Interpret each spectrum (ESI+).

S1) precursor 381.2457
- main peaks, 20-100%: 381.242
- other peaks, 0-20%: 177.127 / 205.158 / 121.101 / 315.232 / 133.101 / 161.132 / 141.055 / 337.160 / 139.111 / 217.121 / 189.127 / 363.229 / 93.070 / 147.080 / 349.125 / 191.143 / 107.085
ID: Level 4: C22H37O3S+. Retention 7.0 min.

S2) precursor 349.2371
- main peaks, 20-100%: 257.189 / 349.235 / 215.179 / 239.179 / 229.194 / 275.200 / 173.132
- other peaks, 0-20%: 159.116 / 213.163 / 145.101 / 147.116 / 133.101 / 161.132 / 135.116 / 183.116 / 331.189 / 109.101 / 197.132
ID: Ion formula C21H33O4+; adduct and structure open. Retention 8.0 min.

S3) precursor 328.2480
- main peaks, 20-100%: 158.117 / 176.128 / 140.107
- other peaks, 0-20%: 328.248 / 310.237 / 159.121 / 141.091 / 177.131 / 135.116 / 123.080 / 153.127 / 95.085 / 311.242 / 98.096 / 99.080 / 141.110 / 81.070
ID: C18H33NO4, [M+H]+, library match (level 2). SMILES C1CCCC(=O)NC(CC(C)C)C(O)CC(=O)OC(C)CCC1. Retention 7.9 min.

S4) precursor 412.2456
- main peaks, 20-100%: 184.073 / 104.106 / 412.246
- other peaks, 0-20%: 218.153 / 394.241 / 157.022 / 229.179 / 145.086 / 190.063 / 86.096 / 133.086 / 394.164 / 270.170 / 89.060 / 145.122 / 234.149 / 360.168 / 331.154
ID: Fragments are those of a lysophosphatidylcholine. Mass fits LPC 10:0, C18H38NO7P, as [M+H]+. Branching and the place of the chain on the backbone are not determined. Retention 6.6 min.

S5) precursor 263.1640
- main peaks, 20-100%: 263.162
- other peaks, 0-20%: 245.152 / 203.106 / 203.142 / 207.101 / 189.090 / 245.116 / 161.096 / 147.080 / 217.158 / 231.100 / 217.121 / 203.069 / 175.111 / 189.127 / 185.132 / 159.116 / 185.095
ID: C16H23O3+; most likely C16H22O3 as [M+H]+. No structure assigned. Retention 6.7 min.

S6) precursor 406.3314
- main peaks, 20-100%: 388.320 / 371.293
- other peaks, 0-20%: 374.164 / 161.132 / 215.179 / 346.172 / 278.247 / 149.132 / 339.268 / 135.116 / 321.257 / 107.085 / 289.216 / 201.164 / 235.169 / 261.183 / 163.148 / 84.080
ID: C25H44NO3+; most likely C25H43NO3 as [M+H]+. No structure assigned. Likely class: Steroids and steroid derivatives. Retention 7.8 min.
Possible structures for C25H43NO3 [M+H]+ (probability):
- COC(=O)CCC(C)C1CCC2C3CCC4CC(N)CCC4(C)C3CC(O)C12C (in silico) 0.11
- COC(=O)CCC(C)C1CCC2C3C(O)CC4CC(N)CCC4(C)C3CCC12C 0.04
- COC(=O)CCC(C)C1CCC2C3CCC4CC(O)CCC4(C)C3CC(N)C12C 0.03
- something else 0.82

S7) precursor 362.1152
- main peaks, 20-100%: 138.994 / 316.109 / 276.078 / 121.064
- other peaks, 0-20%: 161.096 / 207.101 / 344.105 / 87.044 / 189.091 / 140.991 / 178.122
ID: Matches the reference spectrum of bezafibrate. Formula C19H20ClNO4, ion [M+H]+, structure CC(C)(Oc1ccc(CCNC(=O)c2ccc(Cl)cc2)cc1)C(=O)O. Retention 7.6 min.

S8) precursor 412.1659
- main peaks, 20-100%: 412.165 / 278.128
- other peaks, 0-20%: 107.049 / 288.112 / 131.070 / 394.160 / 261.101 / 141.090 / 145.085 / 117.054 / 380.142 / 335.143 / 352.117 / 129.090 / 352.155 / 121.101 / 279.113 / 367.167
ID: Formula C25H21N3O3, ion [M+H]+. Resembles Coelenteramide (OC(Cc1ccc(O)cc1)=Nc1ncc(-c2ccc(O)cc2)nc1Cc1ccccc1) but not peak for peak; possibly an isomer. Compound class: Benzenoids > Benzene and substituted derivatives. Retention 6.9 min.

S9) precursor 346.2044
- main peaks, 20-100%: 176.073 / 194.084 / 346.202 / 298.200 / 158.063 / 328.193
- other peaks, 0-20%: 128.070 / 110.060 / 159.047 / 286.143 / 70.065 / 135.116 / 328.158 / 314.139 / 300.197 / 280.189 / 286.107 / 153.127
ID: Ion formula probably C17H32NO4S+. Retention 7.2 min.

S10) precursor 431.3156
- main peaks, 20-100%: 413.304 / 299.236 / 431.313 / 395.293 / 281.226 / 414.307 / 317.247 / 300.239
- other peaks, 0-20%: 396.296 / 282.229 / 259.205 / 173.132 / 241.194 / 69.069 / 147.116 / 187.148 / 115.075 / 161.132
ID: Tentative: Hecogenin (C27H42O4, [M+H]+), CC1CCC2(OC1)OC1CC3C4CCC5CC(O)CCC5(C)C4CC(=O)C3(C)C1C2C, or a close isomer. Belongs to Lipids and lipid-like molecules > Prenol lipids. Retention 7.3 min.

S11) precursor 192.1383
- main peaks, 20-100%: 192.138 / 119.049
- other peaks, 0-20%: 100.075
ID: Ion formula C12H18NO+; adduct and structure open. Likely class: Benzene and substituted derivatives. Retention 6.9 min.

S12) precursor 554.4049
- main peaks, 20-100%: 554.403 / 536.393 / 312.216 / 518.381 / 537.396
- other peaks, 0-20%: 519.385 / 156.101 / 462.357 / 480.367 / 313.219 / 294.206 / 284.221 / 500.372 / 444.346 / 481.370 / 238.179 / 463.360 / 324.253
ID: C31H56NO7+; most likely C31H55NO7 as [M+H]+. No structure assigned. Retention 7.3 min.

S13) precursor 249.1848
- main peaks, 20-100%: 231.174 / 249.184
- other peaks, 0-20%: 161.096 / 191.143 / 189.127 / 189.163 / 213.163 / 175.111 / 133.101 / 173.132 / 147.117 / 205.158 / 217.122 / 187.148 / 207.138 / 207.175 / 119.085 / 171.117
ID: C16H25O2+; most likely C16H24O2 as [M+H]+. No structure assigned. Retention 8.0 min.
Possible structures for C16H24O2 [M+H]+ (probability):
- CC1=C2CC3CC(CO)C(C)C2(CC1=O)C3(C)C 0.13
- CCCC1CCC2=C(CCC3(C)C2=CCC3O)O1 0.08
- CC1(C)CCCC2(C)C1=CC(=O)C1(C)OCCC21 0.04
- something else 0.75

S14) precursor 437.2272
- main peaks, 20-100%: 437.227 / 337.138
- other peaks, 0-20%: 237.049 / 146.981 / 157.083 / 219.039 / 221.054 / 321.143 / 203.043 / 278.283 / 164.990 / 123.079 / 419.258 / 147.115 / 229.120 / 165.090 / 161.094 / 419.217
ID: C18H39NaO8P+; most likely C18H39O8P as [M+Na]+. No structure assigned. Likely class: Organic phosphoric acids and derivatives. Retention 8.1 min.
Possible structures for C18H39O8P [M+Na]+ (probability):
- bis(2-butoxyethyl) 2-(4-hydroxybutoxy)ethyl phosphate, CCCCOCCOP(=O)(OCCOCCCC)OCCOCCCCO 0.36
- bis(2-butoxyethyl) 2-(3-hydroxybutoxy)ethyl phosphate, CCCCOCCOP(=O)(OCCOCCCC)OCCOCCC(C)O 0.25
- bis(2-butoxyethyl) 2-(2-hydroxybutoxy)ethyl phosphate, CCCCOCCOP(=O)(OCCOCCCC)OCCOCC(O)CC (in silico) 0.04
- something else 0.35

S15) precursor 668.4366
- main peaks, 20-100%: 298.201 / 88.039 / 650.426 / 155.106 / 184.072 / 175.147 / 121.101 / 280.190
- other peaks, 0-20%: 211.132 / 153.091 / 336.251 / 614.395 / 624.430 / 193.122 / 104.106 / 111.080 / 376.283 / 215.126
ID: Ion C36H62NO10+; neutral C36H61NO10, RDBE 7; structure open. Retention 6.6 min.

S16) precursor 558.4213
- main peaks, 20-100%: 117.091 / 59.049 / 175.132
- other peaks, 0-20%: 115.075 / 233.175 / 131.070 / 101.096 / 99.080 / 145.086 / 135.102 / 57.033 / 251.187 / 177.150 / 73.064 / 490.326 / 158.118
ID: C27H56O10, seen as [M+NH4]+; assigned to PPG (9), CC(O)COC(C)COC(C)COC(C)COC(C)COC(C)COC(C)COC(C)COC(C)CO. Likely class: Organooxygen compounds. Retention 7.7 min.
Possible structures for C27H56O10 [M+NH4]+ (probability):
- PPG (9), CC(O)COC(C)COC(C)COC(C)COC(C)COC(C)COC(C)COC(C)COC(C)CO 0.94
- something else 0.06

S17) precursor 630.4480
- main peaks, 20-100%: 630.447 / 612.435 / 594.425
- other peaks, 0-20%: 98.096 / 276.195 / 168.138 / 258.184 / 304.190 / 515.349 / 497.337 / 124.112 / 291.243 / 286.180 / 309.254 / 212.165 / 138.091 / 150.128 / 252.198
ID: Ion formula C36H60N3O6+; adduct and structure open. Retention 7.5 min.

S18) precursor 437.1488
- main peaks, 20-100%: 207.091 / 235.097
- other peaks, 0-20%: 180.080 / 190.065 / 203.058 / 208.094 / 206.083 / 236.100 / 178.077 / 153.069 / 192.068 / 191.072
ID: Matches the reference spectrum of Losartan carboxylic acid. Formula C22H21ClN6O2, ion [M+H]+, structure CCCCc1nc(Cl)c(C(=O)O)n1Cc1ccc(-c2ccccc2-c2nn[nH]n2)cc1. (Benzene and substituted derivatives). Retention 7.5 min.

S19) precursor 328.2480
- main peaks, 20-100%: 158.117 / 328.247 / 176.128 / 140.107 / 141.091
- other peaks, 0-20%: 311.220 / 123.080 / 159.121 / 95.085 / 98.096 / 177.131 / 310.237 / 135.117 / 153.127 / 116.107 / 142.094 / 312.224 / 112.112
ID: Level 3: C18H33NO4 | [M+H]+ | CC(C)CC1NC(=O)CCCCCCCC(C)OC(=O)CC1O or isomer. Retention 6.7 min.

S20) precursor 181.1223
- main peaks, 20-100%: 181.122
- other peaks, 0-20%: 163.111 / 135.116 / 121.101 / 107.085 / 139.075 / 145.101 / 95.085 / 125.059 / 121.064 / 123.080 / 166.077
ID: [M+H]+, C11H16O2, CC1(C)CCCC2(C)OC(=O)C=C12, Dihydroactinidiolide [level 2]. Belongs to Organoheterocyclic compounds > Benzofurans. Retention 6.8 min.

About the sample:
Source given for the study: environmental samples
Acquired on: LTQ Orbitrap Elite
Material: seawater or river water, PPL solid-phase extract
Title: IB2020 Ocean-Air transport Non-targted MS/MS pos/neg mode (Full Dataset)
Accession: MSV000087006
